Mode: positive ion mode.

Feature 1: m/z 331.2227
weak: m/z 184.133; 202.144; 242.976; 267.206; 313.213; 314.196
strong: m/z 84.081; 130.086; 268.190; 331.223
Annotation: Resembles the [M+H]+ spectrum of Lys-C8:0 (CCCCCCCC(=O)NC(CCCCN)C(=O)O, m/z 273.2173); the precursor differs by +C2H2O2. 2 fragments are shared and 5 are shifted. Ion C16H31N2O5+, neutral C16H30N2O5. Treat the relationship as a lead only. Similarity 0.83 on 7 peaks. Observed at 1.2 min.

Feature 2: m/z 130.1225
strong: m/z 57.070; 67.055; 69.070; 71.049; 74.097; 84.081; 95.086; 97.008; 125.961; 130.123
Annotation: Ion formula C7H16NO+; adduct and structure open. Observed at 1.3 min.

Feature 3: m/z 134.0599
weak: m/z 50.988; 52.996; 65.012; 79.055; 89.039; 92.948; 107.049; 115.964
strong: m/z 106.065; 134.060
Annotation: Ion formula C8H8NO+; adduct and structure open. Observed at 1.3 min.
Chance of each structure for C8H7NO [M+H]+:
5-hydroxyindole, Oc1ccc2[nH]ccc2c1 (10%)
1-Benzofuran-5-amine, Nc1ccc2occc2c1 (3%)
other (87%)

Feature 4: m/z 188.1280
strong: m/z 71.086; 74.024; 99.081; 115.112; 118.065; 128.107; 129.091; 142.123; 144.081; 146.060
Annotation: C9H18NO3+; most likely C9H17NO3 as [M+H]+. No structure assigned. Class: Carboxylic acids and derivatives. Observed at 1.5 min.
Chance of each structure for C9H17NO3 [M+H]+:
2-amino-4-oxononanoic acid, CCCCCC(=O)CC(N)C(=O)O (45%)
other (55%)

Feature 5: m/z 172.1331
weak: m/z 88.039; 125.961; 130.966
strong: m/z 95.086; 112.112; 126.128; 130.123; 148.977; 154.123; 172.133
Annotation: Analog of 1-acetamido-4-methylcyclohexane-1-carboxylic acid (CC(=O)NC1(C(=O)O)CCC(C)CC1); mass difference -27.9949, -CO. 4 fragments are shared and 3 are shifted. Likely C9H17NO2, observed as [M+H]+. The scaffold is a hypothesis. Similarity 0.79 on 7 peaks. Observed at 1.6 min.

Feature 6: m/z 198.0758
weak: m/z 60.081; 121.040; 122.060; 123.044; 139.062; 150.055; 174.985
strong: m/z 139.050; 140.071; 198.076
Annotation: C9H12NO4+; most likely C9H11NO4 as [M+H]+. No structure assigned. Observed at 1.6 min.
Chance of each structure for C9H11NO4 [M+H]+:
2-hydroxy-N-(2-hydroxy-4-methoxyphenyl)acetamide, COc1ccc(NC(=O)CO)c(O)c1 (17%)
COc1ccc(O)c(NC(=O)CO)c1 (in silico) (3%)
other (80%)

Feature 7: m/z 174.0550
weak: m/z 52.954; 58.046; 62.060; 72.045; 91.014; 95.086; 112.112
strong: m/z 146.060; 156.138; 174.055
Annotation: C10H8NO2+; most likely C10H7NO2 as [M+H]+. No structure assigned. Observed at 1.7 min.
Chance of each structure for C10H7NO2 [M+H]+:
N-Phenylmaleimide, O=C1C=CC(=O)N1c1ccccc1 (15%)
2-quinolinecarboxylic acid, O=C(O)c1ccc2ccccc2n1 (4%)
other (81%)

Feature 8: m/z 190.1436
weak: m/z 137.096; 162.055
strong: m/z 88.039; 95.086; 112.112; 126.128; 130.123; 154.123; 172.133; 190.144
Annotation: C9H20NO3+; most likely C9H19NO3 as [M+H]+. No structure assigned. Class: Carboxylic acids and derivatives. Observed at 1.9 min.
Chance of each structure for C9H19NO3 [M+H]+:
CCCCCC(O)C(N)CC(=O)O (in silico) (19%)
CCCCC(O)CC(N)CC(=O)O (in silico) (3%)
other (78%)

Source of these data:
Source given for the study: environmental samples
Acquired on: Q Exactive
Study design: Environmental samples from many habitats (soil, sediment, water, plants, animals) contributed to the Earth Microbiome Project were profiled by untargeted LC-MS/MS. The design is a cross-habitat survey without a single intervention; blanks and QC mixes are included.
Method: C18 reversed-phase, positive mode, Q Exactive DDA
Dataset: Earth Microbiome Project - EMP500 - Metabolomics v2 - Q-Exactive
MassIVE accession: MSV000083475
